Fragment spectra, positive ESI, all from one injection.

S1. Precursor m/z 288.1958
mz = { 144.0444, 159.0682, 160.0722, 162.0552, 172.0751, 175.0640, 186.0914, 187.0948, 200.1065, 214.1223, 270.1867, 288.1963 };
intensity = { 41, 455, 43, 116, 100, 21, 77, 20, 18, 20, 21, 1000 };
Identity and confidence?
Peaks explained: 186.0914 C12H12NO+, 172.0751 C11H10NO+, 162.0552 C9H8NO2+. Ion formula C18H26NO2+; adduct and structure open. Class: Quinolines and derivatives. Estimated probability 1.00. Observed at 6.1 min.

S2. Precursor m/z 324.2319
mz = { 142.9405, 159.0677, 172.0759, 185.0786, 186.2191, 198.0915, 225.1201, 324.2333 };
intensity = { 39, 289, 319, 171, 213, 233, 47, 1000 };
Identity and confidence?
Peaks explained: 198.0915 C13H12NO+, 172.0759 C11H10NO+. Ion formula C22H30NO+; adduct and structure open. Class: Quinolines and derivatives. Estimated probability 1.00. Observed at 7.3 min.

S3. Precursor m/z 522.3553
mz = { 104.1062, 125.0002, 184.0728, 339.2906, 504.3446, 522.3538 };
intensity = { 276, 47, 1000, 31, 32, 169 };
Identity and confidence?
Fragments: 184.0728 C5H15NO4P+, 125.0002 C2H6O4P+, 104.1062 C5H14NO+. [M+H]+ of LPC 18:1, C26H52NO7P (rule-based lipid annotation). Observed at 6.9 min.

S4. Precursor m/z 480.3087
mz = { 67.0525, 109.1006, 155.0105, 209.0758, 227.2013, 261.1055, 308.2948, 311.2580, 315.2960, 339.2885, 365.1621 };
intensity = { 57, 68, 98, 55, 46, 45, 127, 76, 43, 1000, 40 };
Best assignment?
LPE 18:1, C23H46NO7P, [M+H]+; lysophosphatidylethanolamine by its class-specific fragments. Observed at 6.7 min.

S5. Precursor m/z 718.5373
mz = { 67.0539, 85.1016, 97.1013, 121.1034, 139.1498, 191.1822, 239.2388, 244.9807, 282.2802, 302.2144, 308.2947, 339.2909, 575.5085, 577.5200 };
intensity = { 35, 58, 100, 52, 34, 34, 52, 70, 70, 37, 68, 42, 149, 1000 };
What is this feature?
Assigned ions: 577.5200 C37H69O4+, 97.1013 C7H13+. Lipid: PE 34:1 (C39H76NO8P, [M+H]+). Observed at 9.0 min.

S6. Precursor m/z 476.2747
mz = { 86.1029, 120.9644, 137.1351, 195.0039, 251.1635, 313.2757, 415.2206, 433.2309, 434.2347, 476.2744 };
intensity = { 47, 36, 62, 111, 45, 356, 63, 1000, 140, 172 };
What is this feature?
Lipid LPE 16:0 (C21H44NO7P, [M+Na]+), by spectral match. Branching and the place of the chain on the backbone are not determined. Belongs to lysophosphatidylethanolamine. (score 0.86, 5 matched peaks). Observed at 6.6 min.

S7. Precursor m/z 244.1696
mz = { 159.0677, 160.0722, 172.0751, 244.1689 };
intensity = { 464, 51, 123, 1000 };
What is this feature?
Level 2: HHQ | C16H21NO | [M+H]+ | CCCCCCCc1cc(=O)c2ccccc2[nH]1. Class: Organoheterocyclic compounds / Quinolines and derivatives. Observed at 5.2 min.

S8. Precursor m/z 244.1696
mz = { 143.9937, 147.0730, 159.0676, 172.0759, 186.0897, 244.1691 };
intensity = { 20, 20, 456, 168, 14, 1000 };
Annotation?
Ion C16H22NO+, likely [M+H]+ of C16H21NO; structure open. Class: Quinolines and derivatives. Estimated probability 0.97. Observed at 5.5 min.
Ranked candidates for C16H21NO [M+H]+: HHQ, CCCCCCCc1cc(=O)c2ccccc2[nH]1 0.33; 2-(5-methylhexyl)-1H-quinolin-4-one, CC(C)CCCCc1cc(=O)c2ccccc2[nH]1 0.04; not listed 0.63

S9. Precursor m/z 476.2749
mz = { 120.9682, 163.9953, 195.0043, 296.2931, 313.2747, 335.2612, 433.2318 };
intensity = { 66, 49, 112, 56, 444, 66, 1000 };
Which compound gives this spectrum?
Lipid LPE 16:0 (C21H44NO7P, [M+Na]+), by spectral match. The spectrum gives chain length, not branching or attachment site. (lysophosphatidylethanolamine). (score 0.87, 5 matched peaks). Observed at 6.6 min.

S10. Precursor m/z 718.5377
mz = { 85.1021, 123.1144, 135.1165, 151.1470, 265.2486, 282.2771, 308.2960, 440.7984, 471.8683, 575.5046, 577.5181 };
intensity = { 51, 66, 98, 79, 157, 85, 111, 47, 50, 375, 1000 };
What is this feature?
Fragment formulas: 577.5181 C37H69O4+, 575.5046 C37H67O4+, 151.1470 C11H19+, 135.1165 C10H15+. phosphatidylethanolamine; PE 34:1; C39H76NO8P; [M+H]+. Only the total of carbons and double bonds is known. Observed at 13.2 min.

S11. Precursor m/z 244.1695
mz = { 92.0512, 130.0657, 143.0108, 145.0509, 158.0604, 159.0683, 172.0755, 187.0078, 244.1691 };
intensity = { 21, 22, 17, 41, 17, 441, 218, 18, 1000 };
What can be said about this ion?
C16H21NO, seen as [M+H]+; assigned to HHQ, CCCCCCCc1cc(=O)c2ccccc2[nH]1. Class: Quinolines and derivatives. Estimated probability 0.97. Observed at 5.5 min.
Ranked candidates for C16H21NO [M+H]+: HHQ, CCCCCCCc1cc(=O)c2ccccc2[nH]1 0.97; not listed 0.03

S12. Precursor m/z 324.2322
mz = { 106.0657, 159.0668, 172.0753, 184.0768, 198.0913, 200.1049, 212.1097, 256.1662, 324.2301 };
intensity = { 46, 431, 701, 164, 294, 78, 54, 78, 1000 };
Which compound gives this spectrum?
Ion formula C22H30NO+; adduct and structure open. This ion alone may not settle the call. Estimated probability 0.91. Observed at 7.3 min.

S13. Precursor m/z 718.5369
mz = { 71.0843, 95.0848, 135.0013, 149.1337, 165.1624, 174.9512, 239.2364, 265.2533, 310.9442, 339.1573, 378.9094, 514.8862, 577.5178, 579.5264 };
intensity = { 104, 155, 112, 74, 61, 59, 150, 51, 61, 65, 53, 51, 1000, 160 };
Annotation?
Main product ions: 577.5178 C37H69O4+, 95.0848 C7H11+. Level 3: PE 34:1 | C39H76NO8P | [M+H]+. Observed at 8.0 min.

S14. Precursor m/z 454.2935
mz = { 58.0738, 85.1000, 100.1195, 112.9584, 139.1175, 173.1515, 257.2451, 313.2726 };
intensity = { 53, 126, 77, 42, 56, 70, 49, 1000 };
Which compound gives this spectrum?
lysophosphatidylethanolamine; LPE 16:0; C21H44NO7P; [M+H]+. Observed at 6.5 min.

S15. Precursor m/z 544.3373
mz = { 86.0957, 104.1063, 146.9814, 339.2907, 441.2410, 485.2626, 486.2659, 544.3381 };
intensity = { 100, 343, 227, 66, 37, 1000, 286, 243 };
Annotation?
[M+Na]+ of C26H52NO7P. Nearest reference: LPC 18:1; the fit is partial. The chain is known only by its carbons and double bonds. Compound class: lysophosphatidylcholine. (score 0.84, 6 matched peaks). Observed at 6.9 min.

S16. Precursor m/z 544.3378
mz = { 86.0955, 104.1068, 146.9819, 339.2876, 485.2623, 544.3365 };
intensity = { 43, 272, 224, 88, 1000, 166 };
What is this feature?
Fragments: 485.2623 C23H43NaO7P+, 146.9819 C2H5NaO4P+, 104.1068 C5H14NO+. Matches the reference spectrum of LPC 18:1: C26H52NO7P, ion [M+Na]+. The chain is known only by its carbons and double bonds. Belongs to lysophosphatidylcholine. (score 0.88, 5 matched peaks). Observed at 6.9 min.

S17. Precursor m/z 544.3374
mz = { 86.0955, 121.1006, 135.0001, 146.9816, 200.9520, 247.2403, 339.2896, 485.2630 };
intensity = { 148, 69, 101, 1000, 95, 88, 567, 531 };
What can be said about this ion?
Fragments: 485.2630 C23H43NaO7P+, 339.2896 C21H39O3+, 146.9816 C2H5NaO4P+, 121.1006 C9H13+, 86.0955 C5H12N+. Ion C26H52NNaO7P+, likely [M+Na]+ of C26H52NO7P; structure open. Class: Glycerophospholipids. Estimated probability 0.97. Observed at 6.8 min.

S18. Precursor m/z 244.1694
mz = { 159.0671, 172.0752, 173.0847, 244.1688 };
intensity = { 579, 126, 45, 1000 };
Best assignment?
C16H21NO, seen as [M+H]+; assigned to HHQ, CCCCCCCc1cc(=O)c2ccccc2[nH]1. Class: Quinolines and derivatives. Estimated probability 0.99. Observed at 5.1 min.
Ranked candidates for C16H21NO [M+H]+: HHQ, CCCCCCCc1cc(=O)c2ccccc2[nH]1 0.99; not listed 0.01

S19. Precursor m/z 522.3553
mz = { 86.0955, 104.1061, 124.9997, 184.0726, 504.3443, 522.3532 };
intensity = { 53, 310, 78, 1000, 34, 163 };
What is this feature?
Fragment formulas: 184.0726 C5H15NO4P+, 104.1061 C5H14NO+. Fragments are those of a lysophosphatidylcholine. Mass fits LPC 18:1, C26H52NO7P, as [M+H]+. Observed at 6.9 min.

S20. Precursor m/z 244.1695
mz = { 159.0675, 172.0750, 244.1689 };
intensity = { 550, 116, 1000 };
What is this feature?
C16H21NO, seen as [M+H]+; assigned to HHQ, CCCCCCCc1cc(=O)c2ccccc2[nH]1. Class: Quinolines and derivatives. Estimated probability 0.98. Observed at 5.4 min.
Ranked candidates for C16H21NO [M+H]+: HHQ, CCCCCCCc1cc(=O)c2ccccc2[nH]1 0.98; not listed 0.02

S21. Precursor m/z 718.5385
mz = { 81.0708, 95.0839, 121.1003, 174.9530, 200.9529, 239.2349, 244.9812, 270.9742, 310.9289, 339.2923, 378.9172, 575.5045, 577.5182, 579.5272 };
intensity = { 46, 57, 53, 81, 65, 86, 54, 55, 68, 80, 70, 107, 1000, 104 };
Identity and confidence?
Fragments: 577.5182 C37H69O4+, 575.5045 C37H67O4+. Level 3: PE 34:1 | C39H76NO8P | [M+H]+. Observed at 8.9 min.

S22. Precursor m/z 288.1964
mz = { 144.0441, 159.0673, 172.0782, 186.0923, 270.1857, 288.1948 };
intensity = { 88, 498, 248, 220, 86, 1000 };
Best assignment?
Ion formula C18H26NO2+; adduct and structure open. Class: Quinolines and derivatives. Estimated probability 0.95. Observed at 6.4 min.

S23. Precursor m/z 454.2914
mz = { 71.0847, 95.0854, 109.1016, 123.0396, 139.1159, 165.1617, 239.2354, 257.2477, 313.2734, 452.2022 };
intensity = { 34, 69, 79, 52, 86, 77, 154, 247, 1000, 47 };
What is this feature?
Lipid: LPE 16:0 (C21H44NO7P, [M+H]+). Observed at 6.5 min.

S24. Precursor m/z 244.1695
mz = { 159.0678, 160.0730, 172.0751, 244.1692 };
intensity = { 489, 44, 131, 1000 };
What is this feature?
C16H21NO, seen as [M+H]+; assigned to HHQ, CCCCCCCc1cc(=O)c2ccccc2[nH]1. Class: Quinolines and derivatives. Estimated probability 1.00. Observed at 5.2 min.
Ranked candidates for C16H21NO [M+H]+: HHQ, CCCCCCCc1cc(=O)c2ccccc2[nH]1 1.00; not listed 0.00

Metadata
Sample origin: Pseudomonas aeruginosa
Acquired on: impact HD
Study design: Seven Pseudomonas aeruginosa strains (two lab strains and five cystic fibrosis clinical isolates) were grown in dialyzed mucin artificial sputum medium (SCFM2) and profiled by LC-MS/MS. The aim was to compare secondary metabolite production across strains, such as acyl putrescines, rhamnolipids and phenazines.
Medium: dialyzed bovine submaxillary mucin SCFM2 artificial sputum medium
Extract: ethyl acetate:methanol 1:1
Origin: cystic fibrosis clinical isolate
Strain: SH1B
Time: 48 h
Project: Pseudomonas aeruginosa Strains in dBSM SCFM2
